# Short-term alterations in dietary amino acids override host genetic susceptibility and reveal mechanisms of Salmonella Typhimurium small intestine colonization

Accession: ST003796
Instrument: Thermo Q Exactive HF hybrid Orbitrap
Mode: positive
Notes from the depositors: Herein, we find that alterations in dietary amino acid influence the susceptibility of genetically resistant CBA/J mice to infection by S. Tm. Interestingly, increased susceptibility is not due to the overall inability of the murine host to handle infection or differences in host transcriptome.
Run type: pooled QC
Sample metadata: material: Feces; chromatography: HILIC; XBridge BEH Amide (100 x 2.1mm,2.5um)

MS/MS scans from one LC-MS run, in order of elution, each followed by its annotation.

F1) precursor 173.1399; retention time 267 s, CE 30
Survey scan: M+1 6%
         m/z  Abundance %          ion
     173.141           82 C7H17N4O+ precursor
     156.113           56 C7H14N3O+ (loss of NH3)
     131.118            7 C6H15N2O+ (loss of CH2N2)
     127.123            6
     115.086           14 C5H11N2O+ (loss of C2H6N2)
     114.091          100 C6H12NO+ (loss of CH5N3)
     113.107           37 C6H13N2+ (loss of CH4N2O)
      86.097           14
      72.081            9
      72.045            4
ID: C7H16N4O, [M+H]+: Acetylagmatine or an isomer (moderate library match). CC(=O)NCCCCN=C(N)N

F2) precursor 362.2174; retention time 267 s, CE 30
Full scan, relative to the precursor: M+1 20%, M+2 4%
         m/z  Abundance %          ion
     362.217          100 C17H32NO7+ precursor
     239.128           11
     183.102            4  C10H15O3+
     165.091           15  C10H13O2+
     139.075            5   C8H11O2+
     137.096            9    C9H13O+
      95.086           17     C7H11+
      85.029           20    C4H5O2+
      60.081            7    C3H10N+
      60.056            5
ID: [M+H]+ of CAR 10:1;O3, C17H31NO7.

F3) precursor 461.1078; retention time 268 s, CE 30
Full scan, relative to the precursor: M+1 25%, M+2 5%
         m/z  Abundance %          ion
     285.076          100  C16H13O5+
     270.052            2
ID: The ion is C22H21O11+.

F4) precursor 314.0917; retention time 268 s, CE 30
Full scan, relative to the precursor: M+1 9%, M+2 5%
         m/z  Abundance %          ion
     314.092           41 C11H16N5O4S+ precursor
     296.081           10
     215.139            6
     179.037            4
     178.073            3   C7H8N5O+
     164.057            7   C6H6N5O+
     143.016            4   C6H7O2S+
     136.062          100    C5H6N5+
      97.029           56    C5H5O2+
      70.065            5     C4H8N+
ID: C11H15N5O4S, [M+H]+: 5'-Deoxy-5'-(methylsulfinyl)adenosine or an isomer (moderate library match). CS(=O)CC1OC(n2cnc3c(N)ncnc32)C(O)C1O

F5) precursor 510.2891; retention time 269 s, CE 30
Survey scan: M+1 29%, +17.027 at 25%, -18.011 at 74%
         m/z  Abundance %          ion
     510.289            7 C27H44NO6S+ precursor
     492.278          100 C27H42NO5S+ (loss of H2O)
     337.253           67   C24H33O+
     319.242           26    C24H31+
     238.075            7 C8H16NO5S+
     227.143           13   C16H19O+
     213.164            8    C16H21+
     209.133           17    C16H17+
     156.033           74 C3H10NO4S+
     138.022           15  C3H8NO3S+
ID: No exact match. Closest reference: Taurocholic acid, CC(CCC(=O)NCCS(=O)(=O)O)C1CCC2C3C(O)CC4CC(O)CCC4(C)C3CC(O)C12C ([M+H-2H2O]+ 480.2778), shifted by +30.0106 (+CH2O). That gives C27H44NO6S+.

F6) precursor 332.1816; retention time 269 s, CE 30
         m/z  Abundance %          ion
     215.139           31 C10H19N2O3+
     201.123           42 C9H17N2O3+
     201.088           23 C8H13N2O4+
     173.129          100 C8H17N2O2+
     173.093           33 C7H13N2O3+
     132.102           12  C6H14NO2+
     128.071           10  C6H10NO2+
     102.055           10   C4H8NO2+
      86.097           52    C5H12N+
      60.056           13
ID: C14H26N3O6+; most likely C14H25N3O6 as [M+H]+. No structure assigned.

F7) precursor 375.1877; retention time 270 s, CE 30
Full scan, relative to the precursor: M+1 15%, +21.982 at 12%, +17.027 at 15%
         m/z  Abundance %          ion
     357.177           44 C15H25N4O6+ (loss of H2O)
     262.140          100 C10H20N3O5+
     240.098           92 C10H14N3O4+
     175.108           98 C7H15N2O3+
     145.061           57  C5H9N2O3+
     129.102           43  C6H13N2O+
     118.086           83  C5H12NO2+
     114.055           40   C5H8NO2+
      72.081           74    C4H10N+
      60.045           83    C2H6NO+
ID: C15H27N4O7+; most likely C15H26N4O7 as [M+H]+. No structure assigned.
Possible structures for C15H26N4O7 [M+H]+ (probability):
CC(=O)NC(C)C(=O)NC(CO)C(=O)NCC(=O)NC(C(=O)O)C(C)C (in silico): 0.20
none of these: 0.80

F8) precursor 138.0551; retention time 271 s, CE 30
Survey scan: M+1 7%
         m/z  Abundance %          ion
     138.055          100 C7H8NO2+ precursor
     124.039            4 C6H6NO2+ (loss of CH2)
     106.029            2 C6H4NO+ (loss of CH4O)
      96.045           13 C5H6NO+ (loss of C2H2O)
      94.065           11 C6H8N+ (loss of CO2)
      78.034            5 C5H4N+ (loss of C2H4O2)
ID: The ion is C7H8NO2+.

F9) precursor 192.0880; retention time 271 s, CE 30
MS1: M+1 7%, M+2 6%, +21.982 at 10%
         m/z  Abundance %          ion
     192.088          100 C8H10N5O+ precursor
     175.061            1 C8H7N4O+ (loss of NH3)
     164.093            1 C7H10N5+ (loss of CO)
     149.082            3 C7H9N4+ (loss of HNCO)
     124.087            3 C6H10N3+ (loss of C2N2O)
     122.071            9 C6H8N3+ (loss of C2H2N2O)
      81.045            1    C4H5N2+
ID: C8H10N5O+; most likely C8H9N5O as [M+H]+. No structure assigned.
Possible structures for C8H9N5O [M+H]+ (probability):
2-amino-6,7-dimethyl-4-hydroxypteridine, Cc1nc2nc(N)[nH]c(=O)c2nc1C: 0.18
4-imino-6,7-dimethyl-4aH-pteridin-2-one, CC1=NC2=NC(=O)NC(=N)C2N=C1C: 0.06
none of these: 0.76

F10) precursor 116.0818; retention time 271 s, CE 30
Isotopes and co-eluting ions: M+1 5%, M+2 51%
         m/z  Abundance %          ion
     116.082          100 C4H10N3O+ precursor
      98.071           92 C4H8N3+ (loss of H2O)
      88.076            1
      74.060           10 C3H8NO+ (loss of CH2N2)
      72.056           17
      72.044           11 C3H6NO+ (loss of CH4N2)
      70.065           15
      60.056           16
      57.034            6 C3H5O+ (loss of CH5N3)
      56.050            2 C3H6N+ (loss of CH4N2O)
ID: Level 3: related to the [M+H]+ ion of 3-Guanidinopropionic acid, N=C(N)NCCC(=O)O, with -O (-15.9949 Da). Likely C4H9N3O, observed as [M+H]+. Treat the relationship as a lead only.

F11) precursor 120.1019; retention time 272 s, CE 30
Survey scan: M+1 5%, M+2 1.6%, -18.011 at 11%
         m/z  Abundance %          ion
     120.102           99 C5H14NO2+ precursor
     102.091          100 C5H12NO+ (loss of H2O)
      61.029            1
      60.081            3
      59.073            3
      58.065            3
ID: The ion is C5H14NO2+. Likely class: Organonitrogen compounds.
Possible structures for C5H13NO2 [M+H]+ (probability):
1-hydroxy-2-(trimethylazaniumyl)ethanolate, C[N+](C)(C)CC([O-])O: 0.47
none of these: 0.53

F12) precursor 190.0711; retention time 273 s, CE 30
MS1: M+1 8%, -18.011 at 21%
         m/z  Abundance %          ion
     172.060            4 C7H10NO4+ (loss of H2O)
     148.061           17 C5H10NO4+ (loss of C2H2O)
     148.004            2
     144.066            4 C6H10NO3+ (loss of CH2O2)
     130.050          100 C5H8NO3+ from *CC(NC(C)=O)C(=O)O
     116.070            1
     102.055           17 C4H8NO2+ (loss of C3H4O3)
      84.045           28    C4H6NO+
      56.050            1
ID: Level 2: N-acetyl-dl-glutamic acid | C7H11NO5 | [M+H]+ | CC(=O)NC(CCC(=O)O)C(=O)O

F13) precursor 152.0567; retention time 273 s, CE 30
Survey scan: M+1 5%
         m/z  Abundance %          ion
     152.057          100 C5H6N5O+ precursor
     135.030           11 C5H3N4O+ (loss of NH3)
     110.035            3 C4H4N3O+ (loss of CH2N2)
ID: The ion is C5H6N5O+. Likely class: Imidazopyrimidines.

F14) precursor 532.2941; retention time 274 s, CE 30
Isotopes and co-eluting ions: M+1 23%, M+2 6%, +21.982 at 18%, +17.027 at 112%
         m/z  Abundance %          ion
     496.273           14 C26H42NO6S+ (loss of 2 H2O)
     478.263          100 C26H40NO5S+ (loss of 3 H2O)
     460.252           77 C26H38NO4S+ (loss of H8O4)
     353.248           11  C24H33O2+
     335.237           50   C24H31O+
     317.227           11    C24H29+
     227.143            8   C16H19O+
     208.064           23 C7H14NO4S+
     197.133            6    C15H17+
     126.022           38  C2H8NO3S+
ID: The ion is C26H46NO8S+. Likely class: Steroids and steroid derivatives.

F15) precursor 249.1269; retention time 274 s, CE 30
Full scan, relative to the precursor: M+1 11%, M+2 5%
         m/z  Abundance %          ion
     249.127           20 C10H21N2O3S+ precursor
     203.121            4 C9H19N2OS+ (loss of CH2O2)
     201.123           12 C9H17N2O3+ (loss of CH4S)
     185.092            8
     118.086            3 C5H12NO2+ from *NC(C(=O)O)C(C)C
     104.053          100 C4H10NS+ from *C(N)CCSC
      74.060            3    C3H8NO+
      72.081            4 C4H10N+ valine immonium
      61.011           11     C2H5S+
      56.050           42     C3H6N+
ID: C10H20N2O3S, seen as [M+H]+. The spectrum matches met-val, CC(C)C(NC(=O)C(N)CCSC)C(=O)O (MSI level 2). Class: Organic acids and derivatives / Carboxylic acids and derivatives.

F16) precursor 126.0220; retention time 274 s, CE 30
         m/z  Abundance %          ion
     126.022          100 C2H8NO3S+ precursor
     108.011           51 C2H6NO2S+ (loss of H2O)
      83.073            7
      72.922            5
ID: The ion is C2H8NO3S+. May be an in-source fragment.

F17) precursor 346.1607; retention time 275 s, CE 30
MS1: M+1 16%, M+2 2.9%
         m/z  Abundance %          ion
     257.114           14 C11H17N2O5+ (loss of C3H7NO2)
     205.082          100 C7H13N2O5+
     187.072           24 C7H11N2O4+
     170.045           21   C7H8NO4+
     142.086           47  C7H12NO2+
     124.039           16   C6H6NO2+
     114.091           84   C6H12NO+
      90.055           27   C3H8NO2+
      88.040           25   C3H6NO2+
      72.081           54    C4H10N+
ID: C14H24N3O7+; most likely C14H23N3O7 as [M+H]+. No structure assigned.
Possible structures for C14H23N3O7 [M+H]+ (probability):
CC(=O)NC(C(=O)NC(CC(=O)O)C(=O)NC(C)C(=O)O)C(C)C (in silico): 0.22
CC(=O)NC(C(=O)NC(C)C(=O)NC(CC(=O)O)C(=O)O)C(C)C: 0.03
none of these: 0.75

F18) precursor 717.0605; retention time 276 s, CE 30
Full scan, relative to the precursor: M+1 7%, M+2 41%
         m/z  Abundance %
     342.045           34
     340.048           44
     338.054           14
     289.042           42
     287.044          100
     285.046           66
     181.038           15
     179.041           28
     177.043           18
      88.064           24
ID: Unknown.

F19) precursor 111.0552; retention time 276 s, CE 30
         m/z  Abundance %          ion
     111.055          100 C5H7N2O+ precursor
      83.061           62 C4H7N2+ (loss of CO)
      82.053           38
      79.047            1
      70.065            2
      56.049            1
ID: The ion is C5H7N2O+. Likely class: Azoles. May be an in-source fragment.

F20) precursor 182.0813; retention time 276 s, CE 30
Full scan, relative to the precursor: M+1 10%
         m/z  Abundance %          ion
     182.081           63 C9H12NO3+ precursor
      96.045          100 C5H6NO+ (loss of C4H6O2)
      87.045           89 C4H7O2+ (loss of C5H5NO)
ID: The ion is C9H12NO3+.
Possible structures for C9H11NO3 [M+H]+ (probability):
4-(4-oxo-1-pyridinyl)butanoic acid, O=C(O)CCCn1ccc(=O)cc1: 0.37
O=C([O-])CCC[n+]1cccc(O)c1 (in silico): 0.03
none of these: 0.60

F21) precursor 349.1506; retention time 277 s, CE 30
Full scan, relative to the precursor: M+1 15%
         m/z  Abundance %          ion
     349.149           15 C16H21N4O5+ precursor
     331.139            7
     220.080            2
     166.061            7  C7H8N3O2+
     156.077            1
     114.066          100   C4H8N3O+
      87.100            2
      86.097            5    C5H12N+
ID: Best formula C16H20N4O5 as [M+H]+; not identified further.

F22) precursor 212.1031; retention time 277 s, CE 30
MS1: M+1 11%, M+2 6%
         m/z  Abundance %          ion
     212.103          100 C9H14N3O3+ precursor
     194.082            1
     184.109            3 C8H14N3O2+ (loss of CO)
     166.158            1
     166.098           49 C8H12N3O+ (loss of CH2O2)
     152.082           14 C7H10N3O+ (loss of C2H4O2)
     149.133            1
     138.103            2 C7H12N3+ (loss of C2H2O3)
     114.066            2
      70.065            1
ID: The ion is C9H14N3O3+.

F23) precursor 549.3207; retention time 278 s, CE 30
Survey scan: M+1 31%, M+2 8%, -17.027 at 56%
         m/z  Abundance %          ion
     514.283           19 C26H44NO7S+ (loss of H2O + NH3)
     496.274           54 C26H42NO6S+ (loss of 2 H2O + NH3)
     478.263          100 C26H40NO5S+ (loss of H9NO3)
     460.252           77 C26H38NO4S+ (loss of H11NO4)
     353.248            9
     335.238           39
     317.226           12 C16H33N2O2S+
     227.143            9   C16H19O+
     208.064           17 C7H14NO4S+
     126.022           28  C2H8NO3S+
ID: Best ion formula, uncertain: C26H49N2O8S+. Another ion of the same compound would help confirm this.

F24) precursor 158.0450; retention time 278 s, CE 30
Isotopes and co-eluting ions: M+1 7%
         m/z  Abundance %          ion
     158.045           36 C6H8NO4+ precursor
     140.034           43 C6H6NO3+ (loss of H2O)
     116.034           92 C4H6NO3+ (loss of C2H2O)
     104.034          100 C3H6NO3+ (loss of C3H2O)
     102.091           10
      98.024            8 C4H4NO2+ (loss of C2H4O2)
      86.024           31 C3H4NO2+ (loss of C3H4O2)
      73.028           13 C3H5O2+ (loss of C3H3NO2)
      72.044           80 C3H6NO+ (loss of C3H2O3)
      55.018           99     C3H3O+
ID: Best ion formula, uncertain: C6H8NO4+.

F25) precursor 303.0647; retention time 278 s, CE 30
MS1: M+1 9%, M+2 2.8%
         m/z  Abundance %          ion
     303.066           28 C11H15N2O6S+ precursor
     285.054          100 C11H13N2O5S+ (loss of H2O)
     257.059           45 C10H13N2O4S+ (loss of CH2O2)
     214.017           14 C8H8NO4S+ (loss of C3H7NO2)
     186.022           66  C7H8NO3S+
     185.038           88 C7H9N2O2S+
     158.028           15  C6H8NO2S+
     140.017           24   C6H6NOS+
      87.100           13
      86.097           26    C5H12N+
ID: C11H15N2O6S+; most likely C11H14N2O6S as [M+H]+. No structure assigned.

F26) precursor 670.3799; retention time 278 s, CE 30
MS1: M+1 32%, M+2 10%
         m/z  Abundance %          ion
     670.381           66 C34H56NO12+ precursor
     494.348          100 C28H48NO6+
     435.273            5  C25H39O6+
     333.243           22  C21H33O3+
     305.247            4  C20H33O2+
     144.101            4  C7H14NO2+
     123.044           34    C7H7O2+
      85.029           45    C4H5O2+
      60.081           11    C3H10N+
      54.925            3
ID: C34H56NO12+; most likely C34H55NO12 as [M+H]+. No structure assigned. Likely class: Fatty Acyls.
Possible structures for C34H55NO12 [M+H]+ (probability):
C[N+](C)(C)CC(CC(=O)[O-])OC(=O)CCCCCCCCCCCCCCc1cc(O)cc(OC2OC(C(=O)O)C(O)C(O)C2O)c1 (in silico): 0.22
none of these: 0.78

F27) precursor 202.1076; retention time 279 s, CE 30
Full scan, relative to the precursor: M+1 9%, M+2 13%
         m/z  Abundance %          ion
     202.108           51 C9H16NO4+ precursor
     156.102           32 C8H14NO2+ (loss of CH2O2)
     128.071          100 C6H10NO2+ (loss of C3H6O2)
     124.076            4 C7H10NO+ (loss of C2H6O3)
     102.092            6   C5H12NO+
      98.071            2
      82.066            8     C5H8N+
      70.065            2
      62.060            2
      55.055            1
ID: The ion is C9H16NO4+. Likely class: Carboxylic acids and derivatives.

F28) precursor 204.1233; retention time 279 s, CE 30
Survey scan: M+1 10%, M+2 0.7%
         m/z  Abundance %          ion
     204.123           60 C9H18NO4+ precursor
     158.118            1
     145.050           16 C6H9O4+ (loss of C3H9N)
     144.102            4
      85.029          100    C4H5O2+
      60.081           20    C3H10N+
ID: The ion is C9H18NO4+. Likely class: Carboxylic acids and derivatives.

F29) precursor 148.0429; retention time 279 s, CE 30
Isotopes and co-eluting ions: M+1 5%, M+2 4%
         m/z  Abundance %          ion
     148.043           32 C5H10NO2S+ precursor
     131.016           63 C5H7O2S+ (loss of NH3)
     105.001           37 C3H5O2S+ (loss of C2H5N)
     102.037           58 C4H8NS+ (loss of CH2O2)
      86.990           64 C3H3OS+ (loss of C2H7NO)
      85.011          100 C4H5S+ (loss of CH5NO2)
      84.045           11 C4H6NO+ (loss of CH4OS)
      76.022           36 C2H6NS+ (loss of C3H4O2)
      58.995           72 C2H3S+ (loss of C3H7NO2)
      55.018           13 C3H3O+ (loss of C2H7NOS)
ID: The ion is C5H10NO2S+. Likely class: Carboxylic acids and derivatives.

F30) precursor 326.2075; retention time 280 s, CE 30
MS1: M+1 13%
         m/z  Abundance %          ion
     326.208           65 C16H28N3O4+ precursor
     229.155           49 C11H21N2O3+ (loss of C5H7NO)
     211.144           25 C11H19N2O2+
     194.104           34
     183.149           30 C10H19N2O+
     126.056            4   C6H8NO2+
     116.071           11  C5H10NO2+
      98.061            4
      86.097            4
      70.065          100     C4H8N+
ID: C16H28N3O4+; most likely C16H27N3O4 as [M+H]+. No structure assigned. Likely class: Carboxylic acids and derivatives.
Possible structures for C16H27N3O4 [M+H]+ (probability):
Pro-Leu-Pro, CC(C)CC(NC(=O)C1CCCN1)C(=O)N1CCCC1C(=O)O: 0.21
Pro-Ile-Pro, CCC(C)C(NC(=O)C1CCCN1)C(=O)N1CCCC1C(=O)O: 0.18
none of these: 0.61
